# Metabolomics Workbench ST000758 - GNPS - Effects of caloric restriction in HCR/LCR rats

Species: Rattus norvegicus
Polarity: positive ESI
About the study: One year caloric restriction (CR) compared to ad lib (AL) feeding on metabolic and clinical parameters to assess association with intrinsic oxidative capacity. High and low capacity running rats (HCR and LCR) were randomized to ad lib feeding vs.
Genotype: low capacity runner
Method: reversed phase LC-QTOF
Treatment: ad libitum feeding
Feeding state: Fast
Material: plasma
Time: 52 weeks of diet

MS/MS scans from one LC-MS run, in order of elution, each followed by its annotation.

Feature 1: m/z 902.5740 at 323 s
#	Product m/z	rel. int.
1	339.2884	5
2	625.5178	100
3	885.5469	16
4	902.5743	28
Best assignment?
Ion C47H85NO13P+, likely [M+NH4]+ of C47H81O13P; structure open. Likely class: Glycerophospholipids. Estimated probability 1.00.
Peak assignments: 339.2884: C21H39O3+ | 885.5469: C47H82O13P+ (loss of NH3) | 902.5743: precursor

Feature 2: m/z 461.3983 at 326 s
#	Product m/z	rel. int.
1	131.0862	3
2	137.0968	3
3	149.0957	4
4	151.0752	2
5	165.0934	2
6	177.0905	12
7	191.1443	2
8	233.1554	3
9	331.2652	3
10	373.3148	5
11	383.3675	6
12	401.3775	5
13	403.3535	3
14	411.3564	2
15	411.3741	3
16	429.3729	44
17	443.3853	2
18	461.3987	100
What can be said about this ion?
The ion is C30H53O3+. Estimated probability 0.98.
Peak assignments: 131.0862: C10H11+ | 137.0968: C9H13O+ | 149.0957: C10H13O+ | 151.0752: C9H11O2+ | 177.0905: C11H13O2+ | 191.1443: C13H19O+ | 233.1554: C15H21O2+ | 331.2652: C22H35O2+ (loss of C8H18O) | 383.3675: C28H47+ (loss of C2H6O3) | 401.3775: C28H49O+ (loss of C2H4O2) | 429.3729: C29H49O2+ (loss of CH4O) | 461.3987: precursor

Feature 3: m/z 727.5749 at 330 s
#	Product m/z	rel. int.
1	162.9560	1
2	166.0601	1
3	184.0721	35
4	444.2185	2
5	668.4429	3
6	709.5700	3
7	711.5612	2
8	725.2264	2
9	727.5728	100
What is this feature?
[M+H]+ of SM 36:3;O2, C41H79N2O6P (rule-based lipid annotation). Only the total of carbons and double bonds is known.
Peak assignments: 709.5700: C41H78N2O5P+ (loss of H2O) | 727.5728: precursor

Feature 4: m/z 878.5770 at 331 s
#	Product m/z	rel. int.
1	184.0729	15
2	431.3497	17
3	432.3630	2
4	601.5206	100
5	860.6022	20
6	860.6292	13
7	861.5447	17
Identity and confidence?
Level 3: PI 36:3 | C45H81O13P | [M+NH4]+. Only the total of carbons and double bonds is known.
Peak assignments: 601.5206: C39H69O4+ | 861.5447: C45H82O13P+ (loss of NH3)

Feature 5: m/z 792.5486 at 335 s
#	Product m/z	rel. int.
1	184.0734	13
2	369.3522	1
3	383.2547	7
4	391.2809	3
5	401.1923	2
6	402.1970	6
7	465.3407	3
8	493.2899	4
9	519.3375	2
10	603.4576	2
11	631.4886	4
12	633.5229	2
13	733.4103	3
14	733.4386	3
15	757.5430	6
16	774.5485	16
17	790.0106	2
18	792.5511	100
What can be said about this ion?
Level 4: C45H79NO8P+.
Peak assignments: 184.0734: C5H15NO4P+ | 369.3522: C27H45+ | 383.2547: C18H40O6P+ | 603.4576: C37H64O4P+ (loss of C8H15NO4) | 757.5430: C45H76NO6P+• | 774.5485: C45H77NO7P+ (loss of H2O) | 792.5511: precursor

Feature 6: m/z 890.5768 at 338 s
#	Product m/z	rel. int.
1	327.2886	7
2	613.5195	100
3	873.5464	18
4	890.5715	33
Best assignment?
Fragments are those of a phosphatidylinositol. Mass fits PI 37:4, C46H81O13P, as [M+NH4]+. Sum composition; the individual chains are not resolved.
Peak assignments: 327.2886: C20H39O3+ | 613.5195: C40H69O4+ | 873.5464: C46H82O13P+ (loss of NH3) | 890.5715: precursor

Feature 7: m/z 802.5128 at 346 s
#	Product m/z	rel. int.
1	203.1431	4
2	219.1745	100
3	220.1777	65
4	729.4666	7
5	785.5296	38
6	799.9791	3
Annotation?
Unknown.

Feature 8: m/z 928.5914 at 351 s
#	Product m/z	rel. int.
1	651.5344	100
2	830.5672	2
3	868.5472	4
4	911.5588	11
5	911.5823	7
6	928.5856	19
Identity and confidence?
[M+NH4]+ of PI 40:6, C49H83O13P (rule-based lipid annotation). Sum composition; the individual chains are not resolved.

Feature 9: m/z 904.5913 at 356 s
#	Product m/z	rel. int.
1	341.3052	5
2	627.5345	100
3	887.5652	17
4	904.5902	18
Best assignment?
Ion C47H87NO13P+, likely [M+NH4]+ of C47H83O13P; structure open. Likely class: Glycerophospholipids. Estimated probability 0.99.
Peak assignments: 341.3052: C21H41O3+ | 627.5345: C41H71O4+ | 887.5652: C47H84O13P+ (loss of NH3) | 904.5902: precursor

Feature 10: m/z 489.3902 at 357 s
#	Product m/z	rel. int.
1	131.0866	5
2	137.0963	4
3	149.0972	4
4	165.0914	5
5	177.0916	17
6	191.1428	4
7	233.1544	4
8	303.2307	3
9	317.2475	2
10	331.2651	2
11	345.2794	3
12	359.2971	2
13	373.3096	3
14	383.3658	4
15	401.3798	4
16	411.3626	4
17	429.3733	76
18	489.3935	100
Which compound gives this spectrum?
The ion is C31H53O4+. Estimated probability 0.98.
Peak assignments: 131.0866: C10H11+ | 137.0963: C9H13O+ | 149.0972: C10H13O+ | 165.0914: C10H13O2+ | 177.0916: C11H13O2+ | 191.1428: C13H19O+ | 233.1544: C15H21O2+ | 373.3096: C25H41O2+ (loss of C6H12O2) | 383.3658: C28H47+ (loss of C3H6O4) | 401.3798: C28H49O+ (loss of C3H4O3) | 411.3626: C29H47O+ (loss of C2H6O3) | 429.3733: C29H49O2+ (loss of C2H4O2) | 489.3935: precursor

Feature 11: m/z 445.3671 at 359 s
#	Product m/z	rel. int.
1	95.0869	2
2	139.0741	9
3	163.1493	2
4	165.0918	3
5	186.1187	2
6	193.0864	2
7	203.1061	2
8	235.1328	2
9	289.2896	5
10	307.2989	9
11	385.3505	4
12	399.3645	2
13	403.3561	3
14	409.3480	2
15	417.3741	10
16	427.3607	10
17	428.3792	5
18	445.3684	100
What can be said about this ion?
The ion is C29H49O3+. Estimated probability 0.98.
Peak assignments: 163.1493: C12H19+ | 165.0918: C10H13O2+ | 193.0864: C11H13O3+ | 203.1061: C13H15O2+ | 235.1328: C14H19O3+ | 289.2896: C21H37+ (loss of C8H12O3) | 307.2989: C21H39O+ (loss of C8H10O2) | 399.3645: C28H47O+ (loss of CH2O2) | 403.3561: C27H47O2+ (loss of C2H2O) | 409.3480: C29H45O+ (loss of 2 H2O) | 417.3741: C28H49O2+ (loss of CO) | 445.3684: precursor

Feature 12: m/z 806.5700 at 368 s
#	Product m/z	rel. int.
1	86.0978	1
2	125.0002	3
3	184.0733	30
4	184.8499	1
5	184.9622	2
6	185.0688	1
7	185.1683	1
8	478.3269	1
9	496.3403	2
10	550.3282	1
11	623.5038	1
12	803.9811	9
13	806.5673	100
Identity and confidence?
Fragments are those of a phosphatidylcholine. Mass fits PC 38:6, C46H80NO8P, as [M+H]+. Only the total of carbons and double bonds is known.
Peak assignments: 125.0002: C2H6O4P+ | 184.0733: C5H15NO4P+ | 806.5673: precursor

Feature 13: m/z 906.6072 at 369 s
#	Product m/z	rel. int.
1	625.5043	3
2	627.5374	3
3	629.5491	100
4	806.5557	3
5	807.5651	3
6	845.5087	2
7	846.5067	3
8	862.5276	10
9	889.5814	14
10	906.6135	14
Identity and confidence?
Fragments are those of a phosphatidylinositol. Mass fits PI 38:3, C47H85O13P, as [M+NH4]+. Only the total of carbons and double bonds is known.
Peak assignments: 629.5491: C41H73O4+ | 889.5814: C47H86O13P+ (loss of NH3) | 906.6135: precursor

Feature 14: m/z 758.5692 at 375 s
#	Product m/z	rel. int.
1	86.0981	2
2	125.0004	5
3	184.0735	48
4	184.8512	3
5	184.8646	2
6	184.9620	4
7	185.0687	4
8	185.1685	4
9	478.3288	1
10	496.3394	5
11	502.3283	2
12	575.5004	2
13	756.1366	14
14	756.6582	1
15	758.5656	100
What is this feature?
Level 3: PC 34:2 | C42H80NO8P | [M+H]+. Only the total of carbons and double bonds is known.
Peak assignments: 125.0004: C2H6O4P+ | 184.0735: C5H15NO4P+ | 496.3394: C24H51NO7P+ | 502.3283: C26H49NO6P+ | 758.5656: precursor

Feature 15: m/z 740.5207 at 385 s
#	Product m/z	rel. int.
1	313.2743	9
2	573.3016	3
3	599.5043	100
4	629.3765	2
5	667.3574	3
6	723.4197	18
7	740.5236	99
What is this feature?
[M+H]+ of PE 36:4, C41H74NO8P (rule-based lipid annotation).
Peak assignments: 313.2743: C19H37O3+ | 599.5043: C39H67O4+ (loss of C2H8NO4P) | 740.5236: precursor

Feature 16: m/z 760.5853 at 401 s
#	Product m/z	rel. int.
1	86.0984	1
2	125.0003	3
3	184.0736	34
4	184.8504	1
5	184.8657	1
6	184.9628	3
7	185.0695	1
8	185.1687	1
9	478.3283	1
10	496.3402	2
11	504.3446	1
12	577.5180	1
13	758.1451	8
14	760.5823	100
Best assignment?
Level 3: PC 34:1 | C42H82NO8P | [M+H]+. Only the total of carbons and double bonds is known.
Peak assignments: 125.0003: C2H6O4P+ | 184.0736: C5H15NO4P+ | 496.3402: C24H51NO7P+ | 760.5823: precursor

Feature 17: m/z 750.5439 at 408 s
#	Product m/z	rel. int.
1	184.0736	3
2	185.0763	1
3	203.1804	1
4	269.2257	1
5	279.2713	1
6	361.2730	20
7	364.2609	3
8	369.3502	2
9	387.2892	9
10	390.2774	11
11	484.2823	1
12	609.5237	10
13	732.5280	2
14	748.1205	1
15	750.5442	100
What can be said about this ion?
The ion is C43H77NO7P+. Likely class: Glycerophospholipids. Estimated probability 0.99.
Peak assignments: 184.0736: C5H15NO4P+ | 203.1804: C15H23+ | 361.2730: C23H37O3+ | 364.2609: C18H39NO4P+ | 369.3502: C27H45+ | 387.2892: C25H39O3+ | 484.2823: C25H43NO6P+ | 750.5442: precursor

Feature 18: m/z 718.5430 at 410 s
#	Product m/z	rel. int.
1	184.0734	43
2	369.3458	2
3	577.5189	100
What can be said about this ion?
The ion is C39H77NO8P+. Likely class: Glycerophospholipids. Estimated probability 1.00.
Peak assignments: 184.0734: C5H15NO4P+ | 577.5189: C37H69O4+ (loss of C2H8NO4P)

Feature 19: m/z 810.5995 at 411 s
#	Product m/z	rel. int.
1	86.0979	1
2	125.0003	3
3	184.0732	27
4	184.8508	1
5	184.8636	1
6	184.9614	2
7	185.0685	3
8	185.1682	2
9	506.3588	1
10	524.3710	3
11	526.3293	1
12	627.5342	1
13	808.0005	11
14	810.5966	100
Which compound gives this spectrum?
Level 3: PC 38:4 | C46H84NO8P | [M+H]+.
Peak assignments: 125.0003: C2H6O4P+ | 184.0732: C5H15NO4P+ | 506.3588: C26H53NO6P+ | 524.3710: C26H55NO7P+ | 526.3293: C28H49NO6P+ | 810.5966: precursor

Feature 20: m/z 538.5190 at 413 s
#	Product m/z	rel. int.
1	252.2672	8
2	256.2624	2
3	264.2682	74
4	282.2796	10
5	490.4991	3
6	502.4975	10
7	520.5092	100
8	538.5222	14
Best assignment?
Head-group and chain ions give ceramide: Cer 18:1;O2/16:0, C34H67NO3, [M+H]+.
Peak assignments: 264.2682: C18H34N+ | 282.2796: C18H36NO+ | 502.4975: C34H64NO+ (loss of 2 H2O) | 520.5092: C34H66NO2+ (loss of H2O) | 538.5222: precursor

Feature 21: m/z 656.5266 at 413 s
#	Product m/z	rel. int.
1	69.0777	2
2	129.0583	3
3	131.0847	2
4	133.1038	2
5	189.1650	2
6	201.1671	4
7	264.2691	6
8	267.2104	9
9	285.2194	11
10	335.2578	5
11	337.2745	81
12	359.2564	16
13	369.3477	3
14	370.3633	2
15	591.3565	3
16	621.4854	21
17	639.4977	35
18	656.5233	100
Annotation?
DG 18:2_20:5, C41H66O5, [M+NH4]+; diacylglycerol by its class-specific fragments. Chain lengths come from the fragments; sn-positions and double-bond positions are open.
Peak assignments: 264.2691: C18H34N+ | 267.2104: C20H27+ | 335.2578: C21H35O3+ | 337.2745: C21H37O3+ | 359.2564: C23H35O3+ | 621.4854: C41H65O4+ (loss of H2O + NH3) | 639.4977: C41H67O5+ (loss of NH3) | 656.5233: precursor

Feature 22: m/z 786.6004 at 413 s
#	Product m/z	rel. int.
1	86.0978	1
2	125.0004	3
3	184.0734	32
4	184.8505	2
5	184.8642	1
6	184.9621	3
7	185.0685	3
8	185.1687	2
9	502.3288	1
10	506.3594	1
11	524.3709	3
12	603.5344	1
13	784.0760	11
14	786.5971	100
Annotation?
Level 3: PC 36:2 | C44H84NO8P | [M+H]+.
Peak assignments: 125.0004: C2H6O4P+ | 184.0734: C5H15NO4P+ | 502.3288: C26H49NO6P+ | 524.3709: C26H55NO7P+ | 603.5344: C39H71O4+ (loss of C5H14NO4P) | 786.5971: precursor

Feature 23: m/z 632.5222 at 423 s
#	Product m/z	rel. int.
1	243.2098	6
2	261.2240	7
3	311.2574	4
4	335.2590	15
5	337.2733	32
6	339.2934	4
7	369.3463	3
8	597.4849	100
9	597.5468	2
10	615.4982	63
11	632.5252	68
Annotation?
DG 18:2_18:3, C39H66O5, [M+NH4]+; diacylglycerol by its class-specific fragments.
Peak assignments: 243.2098: C18H27+ | 335.2590: C21H35O3+ | 337.2733: C21H37O3+ | 597.4849: C39H65O4+ (loss of H2O + NH3) | 615.4982: C39H67O5+ (loss of NH3) | 632.5252: precursor

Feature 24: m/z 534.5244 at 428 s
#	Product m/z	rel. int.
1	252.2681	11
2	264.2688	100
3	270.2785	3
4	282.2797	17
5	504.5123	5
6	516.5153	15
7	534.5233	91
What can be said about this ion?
The ion is C35H68NO2+. Likely class: Sphingolipids. Estimated probability 1.00.
Peak assignments: 252.2681: C17H34N+ | 264.2688: C18H34N+ | 282.2797: C18H36NO+ | 504.5123: C34H66NO+ (loss of CH2O) | 516.5153: C35H66NO+ (loss of H2O) | 534.5233: precursor

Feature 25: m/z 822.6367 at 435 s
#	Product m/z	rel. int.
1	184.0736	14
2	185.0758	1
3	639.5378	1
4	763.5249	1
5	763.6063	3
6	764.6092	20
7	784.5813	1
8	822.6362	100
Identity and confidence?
ether phosphatidylcholine; PC O-40:5; C48H88NO7P; [M+H]+. Sum composition; the individual chains are not resolved.
Peak assignments: 184.0736: C5H15NO4P+ | 639.5378: C42H71O4+ (loss of C6H18NO3P) | 763.6063: C46H84O6P+ (loss of C2H5NO) | 764.6092: C46H85O6P+• | 822.6362: precursor

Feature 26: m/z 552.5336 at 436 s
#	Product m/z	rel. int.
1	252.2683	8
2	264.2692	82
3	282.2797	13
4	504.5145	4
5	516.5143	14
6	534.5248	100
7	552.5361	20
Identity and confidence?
[M+H]+ of Cer 18:1;O2/17:0, C35H69NO3 (rule-based lipid annotation).
Peak assignments: 252.2683: C17H34N+ | 264.2692: C18H34N+ | 282.2797: C18H36NO+ | 516.5143: C35H66NO+ (loss of 2 H2O) | 534.5248: C35H68NO2+ (loss of H2O) | 552.5361: precursor

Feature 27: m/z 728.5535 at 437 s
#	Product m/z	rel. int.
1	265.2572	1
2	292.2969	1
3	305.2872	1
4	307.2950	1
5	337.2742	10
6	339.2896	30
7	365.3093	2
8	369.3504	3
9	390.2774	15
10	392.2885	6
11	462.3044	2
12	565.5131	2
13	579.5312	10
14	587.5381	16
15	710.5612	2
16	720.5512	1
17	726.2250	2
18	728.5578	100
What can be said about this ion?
Ion C41H79NO7P+, likely [M+H]+ of C41H78NO7P; structure open. Likely class: Glycerophospholipids. Estimated probability 0.96.
Peak assignments: 337.2742: C21H37O3+ | 339.2896: C21H39O3+ | 369.3504: C27H45+ | 587.5381: C39H71O3+ (loss of C2H8NO4P) | 728.5578: precursor

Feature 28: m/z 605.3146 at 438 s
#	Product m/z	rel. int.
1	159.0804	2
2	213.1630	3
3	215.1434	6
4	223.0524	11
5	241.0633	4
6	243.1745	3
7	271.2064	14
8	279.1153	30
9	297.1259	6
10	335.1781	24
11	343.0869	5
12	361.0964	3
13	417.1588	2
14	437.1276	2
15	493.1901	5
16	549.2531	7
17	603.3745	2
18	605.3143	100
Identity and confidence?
Formula C33H50O6P2, ion [M+H]+. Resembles Bis (2,4-di-tert-butylphenyl) pentaerythritol diphosphite (CC(C)(C)c1ccc(OP2OCC3(CO2)COP(Oc2ccc(C(C)(C)C)cc2C(C)(C)C)OC3)c(C(C)(C)C)c1) but not peak for peak; possibly an isomer.
Peak assignments: 159.0804: C11H11O+ | 213.1630: C16H21+ | 215.1434: C15H19O+ | 223.0524: C11H12O3P+ | 243.1745: C17H23O+ | 271.2064: C19H27O+ | 279.1153: C15H20O3P+ | 335.1781: C19H28O3P+ | 605.3143: precursor

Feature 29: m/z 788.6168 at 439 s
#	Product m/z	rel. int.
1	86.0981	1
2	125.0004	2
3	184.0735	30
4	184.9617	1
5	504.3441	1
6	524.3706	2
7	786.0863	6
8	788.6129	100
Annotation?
Fragments are those of a phosphatidylcholine. Mass fits PC 36:1, C44H86NO8P, as [M+H]+.
Peak assignments: 125.0004: C2H6O4P+ | 184.0735: C5H15NO4P+ | 524.3706: C26H55NO7P+ | 788.6129: precursor
